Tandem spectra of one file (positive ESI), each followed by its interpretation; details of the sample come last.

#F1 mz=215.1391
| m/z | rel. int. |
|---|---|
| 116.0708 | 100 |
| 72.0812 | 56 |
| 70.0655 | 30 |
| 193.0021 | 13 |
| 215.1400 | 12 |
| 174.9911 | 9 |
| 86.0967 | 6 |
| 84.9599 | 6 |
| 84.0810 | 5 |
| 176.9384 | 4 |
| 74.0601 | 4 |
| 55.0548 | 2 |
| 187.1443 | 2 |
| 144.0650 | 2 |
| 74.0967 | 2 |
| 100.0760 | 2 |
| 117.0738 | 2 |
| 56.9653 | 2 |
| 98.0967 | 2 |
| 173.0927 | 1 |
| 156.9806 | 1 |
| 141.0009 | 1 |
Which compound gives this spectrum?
C10H18N2O3, [M+H]+: Valylproline or an isomer (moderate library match). C1CCN(C(=O)C(N)C(C)C)C1C(=O)O. Class: Organic acids and derivatives > Carboxylic acids and derivatives. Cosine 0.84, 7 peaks. Observed at 28 s.
Assigned peaks: 215.1400 precursor; 116.0708 C5H10NO2+ (loss of C5H9NO); 86.0967 C5H12N+; 84.0810 C5H10N+; 74.0601 C3H8NO+; 72.0812 C4H10N+; 70.0655 C4H8N+; 55.0548 C4H7+

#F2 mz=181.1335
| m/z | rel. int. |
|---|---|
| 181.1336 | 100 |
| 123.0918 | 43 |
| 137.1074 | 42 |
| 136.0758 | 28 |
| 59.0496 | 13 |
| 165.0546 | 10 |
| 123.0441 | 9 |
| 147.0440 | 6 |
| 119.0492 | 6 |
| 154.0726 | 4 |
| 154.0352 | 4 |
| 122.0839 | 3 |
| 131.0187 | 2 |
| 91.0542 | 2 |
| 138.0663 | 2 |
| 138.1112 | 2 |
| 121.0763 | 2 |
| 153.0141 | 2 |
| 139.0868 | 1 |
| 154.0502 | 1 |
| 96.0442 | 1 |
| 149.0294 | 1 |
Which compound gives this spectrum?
Composition C10H17N2O+; not identified further. Estimated probability 0.99. Observed at 24 s.
Assigned peaks: 181.1336 precursor; 137.1074 C8H13N2+ (loss of C2H4O); 136.0758 C8H10NO+ (loss of C2H7N); 123.0918 C7H11N2+ (loss of C3H6O); 91.0542 C7H7+ (loss of C3H10N2O); 59.0496 C3H7O+

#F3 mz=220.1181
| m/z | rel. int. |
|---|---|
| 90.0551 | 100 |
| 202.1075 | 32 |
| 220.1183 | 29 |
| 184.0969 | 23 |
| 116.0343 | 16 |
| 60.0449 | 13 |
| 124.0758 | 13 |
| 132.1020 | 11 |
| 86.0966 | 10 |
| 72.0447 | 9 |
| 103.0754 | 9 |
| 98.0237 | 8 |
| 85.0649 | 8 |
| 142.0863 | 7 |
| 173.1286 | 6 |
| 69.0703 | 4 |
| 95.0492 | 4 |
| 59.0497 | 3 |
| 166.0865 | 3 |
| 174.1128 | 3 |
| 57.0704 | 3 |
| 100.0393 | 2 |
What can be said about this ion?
Putatively pantothenic acid (C9H17NO5, [M+H]+): CC(C)(CO)C(O)C(=O)NCCC(=O)O No standard was run, so an isomer is possible. (Organooxygen compounds). Observed at 31 s.
Assigned peaks: 220.1183 precursor; 202.1075 C9H16NO4+ (loss of H2O); 184.0969 C9H14NO3+ (loss of 2 H2O); 174.1128 C8H16NO3+ (loss of CH2O2); 166.0865 C9H12NO2+ (loss of 3 H2O); 142.0863 C7H12NO2+ (loss of C2H6O3); 124.0758 C7H10NO+ (loss of C2H8O4); 116.0343 C4H6NO3+; 103.0754 C5H11O2+; 100.0393 C4H6NO2+; 98.0237 C4H4NO2+; 95.0492 C6H7O+; 90.0551 C3H8NO2+; 86.0966 C5H12N+; 85.0649 C5H9O+; 72.0447 C3H6NO+; 69.0703 C5H9+; 59.0497 C3H7O+; 57.0704 C4H9+

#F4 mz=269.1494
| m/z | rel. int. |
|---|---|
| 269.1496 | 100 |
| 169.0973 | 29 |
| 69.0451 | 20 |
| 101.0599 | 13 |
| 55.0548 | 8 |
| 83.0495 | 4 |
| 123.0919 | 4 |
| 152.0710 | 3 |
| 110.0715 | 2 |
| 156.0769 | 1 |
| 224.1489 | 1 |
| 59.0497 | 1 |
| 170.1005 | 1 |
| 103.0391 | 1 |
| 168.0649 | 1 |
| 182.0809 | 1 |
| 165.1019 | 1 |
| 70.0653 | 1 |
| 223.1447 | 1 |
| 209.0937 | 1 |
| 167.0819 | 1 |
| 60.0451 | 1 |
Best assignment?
Composition C13H21N2O4+; not identified further. This ion alone may not settle the call. Estimated probability 0.90. Observed at 30 s.
Assigned peaks: 269.1496 precursor; 169.0973 C8H13N2O2+; 152.0710 C8H10NO2+; 123.0919 C7H11N2+; 101.0599 C5H9O2+; 83.0495 C5H7O+; 69.0451 C3H5N2+; 59.0497 C3H7O+; 55.0548 C4H7+

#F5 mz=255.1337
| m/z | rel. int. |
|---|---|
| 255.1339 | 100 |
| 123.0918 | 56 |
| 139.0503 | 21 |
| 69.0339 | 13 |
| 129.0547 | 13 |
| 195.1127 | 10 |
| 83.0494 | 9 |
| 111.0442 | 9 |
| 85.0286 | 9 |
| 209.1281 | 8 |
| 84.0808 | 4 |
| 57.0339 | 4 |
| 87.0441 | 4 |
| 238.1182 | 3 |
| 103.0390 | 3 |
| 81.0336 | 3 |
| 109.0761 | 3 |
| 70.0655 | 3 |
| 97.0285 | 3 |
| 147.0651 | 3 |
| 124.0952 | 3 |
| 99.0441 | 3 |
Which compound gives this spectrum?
Likely formula C12H18N2O4 ([M+H]+, ion C12H19N2O4+). Estimated probability 0.80. Observed at 23 s.
Assigned peaks: 255.1339 precursor; 209.1281 C11H17N2O2+ (loss of CH2O2); 195.1127 C10H15N2O2+ (loss of C2H4O2); 147.0651 C6H11O4+; 139.0503 C6H7N2O2+; 129.0547 C6H9O3+; 123.0918 C7H11N2+; 111.0442 C6H7O2+; 109.0761 C6H9N2+; 103.0390 C4H7O3+; 99.0441 C5H7O2+; 97.0285 C5H5O2+; 87.0441 C4H7O2+; 85.0286 C4H5O2+; 84.0808 C5H10N+; 83.0494 C5H7O+; 81.0336 C5H5O+; 70.0655 C4H8N+; 69.0339 C4H5O+; 57.0339 C3H5O+

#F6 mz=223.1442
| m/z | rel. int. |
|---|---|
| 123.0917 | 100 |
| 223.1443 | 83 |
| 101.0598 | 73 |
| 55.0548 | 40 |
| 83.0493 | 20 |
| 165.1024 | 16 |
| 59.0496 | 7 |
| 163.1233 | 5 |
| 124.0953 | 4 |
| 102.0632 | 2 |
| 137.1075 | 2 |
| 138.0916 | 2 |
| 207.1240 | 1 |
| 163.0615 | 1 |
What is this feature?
Ion formula probably C12H19N2O2+. Estimated probability 0.84. Observed at 29 s.
Assigned peaks: 223.1443 precursor; 165.1024 C9H13N2O+ (loss of C3H6O); 163.1233 C10H15N2+ (loss of C2H4O2); 123.0917 C7H11N2+; 101.0598 C5H9O2+; 83.0493 C5H7O+; 59.0496 C3H7O+; 55.0548 C4H7+

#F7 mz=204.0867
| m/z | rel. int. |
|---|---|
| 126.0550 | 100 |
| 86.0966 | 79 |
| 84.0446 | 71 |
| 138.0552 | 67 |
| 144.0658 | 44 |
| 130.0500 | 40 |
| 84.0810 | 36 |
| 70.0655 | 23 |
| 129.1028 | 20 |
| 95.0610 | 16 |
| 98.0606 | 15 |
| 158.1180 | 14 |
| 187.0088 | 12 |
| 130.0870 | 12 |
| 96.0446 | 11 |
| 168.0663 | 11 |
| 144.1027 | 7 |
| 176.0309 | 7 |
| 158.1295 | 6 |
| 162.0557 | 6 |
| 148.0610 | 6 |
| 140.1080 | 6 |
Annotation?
Composition C8H14NO5+; not identified further. Estimated probability 1.00. Observed at 25 s.
Assigned peaks: 168.0663 C8H10NO3+ (loss of 2 H2O); 148.0610 C5H10NO4+ (loss of C3H4O); 144.0658 C6H10NO3+ (loss of C2H4O2); 138.0552 C7H8NO2+ (loss of CH6O3); 130.0870 C6H12NO2+ (loss of C2H2O3); 130.0500 C5H8NO3+ (loss of C3H6O2); 126.0550 C6H8NO2+ (loss of C2H6O3); 98.0606 C5H8NO+; 96.0446 C5H6NO+; 86.0966 C5H12N+; 84.0810 C5H10N+; 84.0446 C4H6NO+; 70.0655 C4H8N+

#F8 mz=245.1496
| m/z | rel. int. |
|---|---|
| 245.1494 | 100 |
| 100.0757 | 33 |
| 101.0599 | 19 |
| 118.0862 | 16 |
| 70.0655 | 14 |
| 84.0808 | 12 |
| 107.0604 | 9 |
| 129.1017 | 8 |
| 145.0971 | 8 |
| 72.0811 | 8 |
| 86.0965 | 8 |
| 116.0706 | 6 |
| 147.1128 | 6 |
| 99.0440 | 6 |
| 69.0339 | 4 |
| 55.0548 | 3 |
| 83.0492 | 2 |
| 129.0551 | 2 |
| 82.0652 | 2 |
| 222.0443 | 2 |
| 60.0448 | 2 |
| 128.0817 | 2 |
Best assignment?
Composition C11H21N2O4+; not identified further. Likely class: Carboxylic acids and derivatives. Estimated probability 0.99. Observed at 29 s.
Assigned peaks: 245.1494 precursor; 147.1128 C6H15N2O2+ (loss of C5H6O2); 145.0971 C6H13N2O2+; 129.1017 C6H13N2O+; 129.0551 C6H9O3+; 118.0862 C5H12NO2+; 116.0706 C5H10NO2+; 107.0604 C6H7N2+; 101.0599 C5H9O2+; 100.0757 C5H10NO+; 99.0440 C5H7O2+; 86.0965 C5H12N+; 84.0808 C5H10N+; 83.0492 C5H7O+; 82.0652 C5H8N+; 72.0811 C4H10N+; 70.0655 C4H8N+; 69.0339 C4H5O+; 60.0448 C2H6NO+; 55.0548 C4H7+

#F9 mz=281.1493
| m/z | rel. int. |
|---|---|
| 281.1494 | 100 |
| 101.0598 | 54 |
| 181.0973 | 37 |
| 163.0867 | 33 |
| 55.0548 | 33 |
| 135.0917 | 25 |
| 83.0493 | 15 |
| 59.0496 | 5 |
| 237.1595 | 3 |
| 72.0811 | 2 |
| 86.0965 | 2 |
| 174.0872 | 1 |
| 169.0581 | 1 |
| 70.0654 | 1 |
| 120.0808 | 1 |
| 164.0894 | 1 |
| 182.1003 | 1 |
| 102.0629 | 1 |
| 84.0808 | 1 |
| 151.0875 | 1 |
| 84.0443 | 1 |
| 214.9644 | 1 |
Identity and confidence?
Composition C14H21N2O4+; not identified further. This ion alone may not settle the call. Estimated probability 0.94. Observed at 31 s.
Assigned peaks: 281.1494 precursor; 237.1595 C13H21N2O2+ (loss of CO2); 181.0973 C9H13N2O2+; 163.0867 C9H11N2O+; 135.0917 C8H11N2+; 101.0598 C5H9O2+; 86.0965 C5H12N+; 83.0493 C5H7O+; 72.0811 C4H10N+; 59.0496 C3H7O+; 55.0548 C4H7+

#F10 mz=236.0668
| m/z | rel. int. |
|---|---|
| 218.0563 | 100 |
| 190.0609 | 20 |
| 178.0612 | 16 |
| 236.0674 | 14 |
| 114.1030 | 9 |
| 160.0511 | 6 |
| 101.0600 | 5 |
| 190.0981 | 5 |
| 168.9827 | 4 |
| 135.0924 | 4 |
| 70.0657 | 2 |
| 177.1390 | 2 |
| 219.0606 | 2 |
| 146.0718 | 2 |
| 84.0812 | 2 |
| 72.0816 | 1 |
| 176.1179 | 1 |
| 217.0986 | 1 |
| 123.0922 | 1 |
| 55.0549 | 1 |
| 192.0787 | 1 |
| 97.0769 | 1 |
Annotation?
Likely formula C10H9N3O4 ([M+H]+, ion C10H10N3O4+). Estimated probability 0.94. Observed at 31 s.
Assigned peaks: 236.0674 precursor; 218.0563 C10H8N3O3+ (loss of H2O); 190.0609 C9H8N3O2+ (loss of CH2O2); 178.0612 C8H8N3O2+ (loss of C2H2O2); 160.0511 C8H6N3O+ (loss of C2H4O3)

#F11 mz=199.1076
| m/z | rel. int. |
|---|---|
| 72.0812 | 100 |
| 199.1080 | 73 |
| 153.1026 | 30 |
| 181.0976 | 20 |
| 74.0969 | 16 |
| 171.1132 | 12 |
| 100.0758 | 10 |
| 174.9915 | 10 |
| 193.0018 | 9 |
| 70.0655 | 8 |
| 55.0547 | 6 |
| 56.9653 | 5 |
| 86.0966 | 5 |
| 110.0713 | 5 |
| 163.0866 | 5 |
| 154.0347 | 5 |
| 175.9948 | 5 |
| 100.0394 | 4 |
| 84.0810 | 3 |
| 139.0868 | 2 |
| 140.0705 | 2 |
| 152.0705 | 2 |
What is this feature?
Composition C9H15N2O3+; not identified further. Estimated probability 0.99. Observed at 26 s.
Candidates, with the chance of each: 1-[(2S)-2-amino-3-methylbutanoyl]pyrrolidine-2,5-dione, CC(C)C(N)C(=O)N1C(=O)CCC1=O as [M+H]+, p=10%; 2-[(2-acetamidoacetyl)amino]-3-methylbutanoic acid, CC(=O)NCC(=O)NC(C(=O)O)C(C)C as [M+H-H2O]+, p=3%; CC(=O)C1NC(=O)C(C(C)C)NC1=O as [M+H]+ (in silico), p=3%; other, p=84%
Assigned peaks: 199.1080 precursor; 181.0976 C9H13N2O2+ (loss of H2O); 171.1132 C8H15N2O2+ (loss of CO); 163.0866 C9H11N2O+ (loss of 2 H2O); 153.1026 C8H13N2O+ (loss of CH2O2); 100.0758 C5H10NO+ (loss of C4H5NO2); 100.0394 C4H6NO2+ (loss of C5H9NO); 86.0966 C5H12N+; 74.0969 C4H12N+; 72.0812 C4H10N+; 70.0655 C4H8N+; 55.0547 C4H7+

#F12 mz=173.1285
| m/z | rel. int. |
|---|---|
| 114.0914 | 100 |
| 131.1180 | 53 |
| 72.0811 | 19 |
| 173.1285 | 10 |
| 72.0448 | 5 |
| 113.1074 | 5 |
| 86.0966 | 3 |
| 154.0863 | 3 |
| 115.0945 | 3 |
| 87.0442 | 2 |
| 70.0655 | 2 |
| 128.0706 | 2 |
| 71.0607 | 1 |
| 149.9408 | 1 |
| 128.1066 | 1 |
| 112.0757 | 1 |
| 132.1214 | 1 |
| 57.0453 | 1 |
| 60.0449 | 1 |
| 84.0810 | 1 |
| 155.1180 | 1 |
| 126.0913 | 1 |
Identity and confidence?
Neutral formula C8H16N2O2 ([M+H]+); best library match N-(4-acetamidobutyl)acetamide, SMILES CC(=O)NCCCCNC(C)=O. Compound class: Organic acids and derivatives > Carboxylic acids and derivatives. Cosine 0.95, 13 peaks. Observed at 27 s.
Assigned peaks: 173.1285 precursor; 155.1180 C8H15N2O+ (loss of H2O); 131.1180 C6H15N2O+ (loss of C2H2O); 128.1066 C7H14NO+ (loss of CH3NO); 126.0913 C7H12NO+ (loss of CH5NO); 114.0914 C6H12NO+ (loss of C2H5NO); 113.1074 C6H13N2+ (loss of C2H4O2); 86.0966 C5H12N+ (loss of C3H5NO2); 84.0810 C5H10N+ (loss of C3H7NO2); 72.0811 C4H10N+; 72.0448 C3H6NO+; 70.0655 C4H8N+; 60.0449 C2H6NO+

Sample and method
Sample origin: Rattus norvegicus
Acquired on: Q Exactive
Preparation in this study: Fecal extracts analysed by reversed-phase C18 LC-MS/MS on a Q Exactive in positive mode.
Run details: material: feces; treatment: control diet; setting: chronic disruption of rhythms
Data set: ONR Primary - Rat - fecal
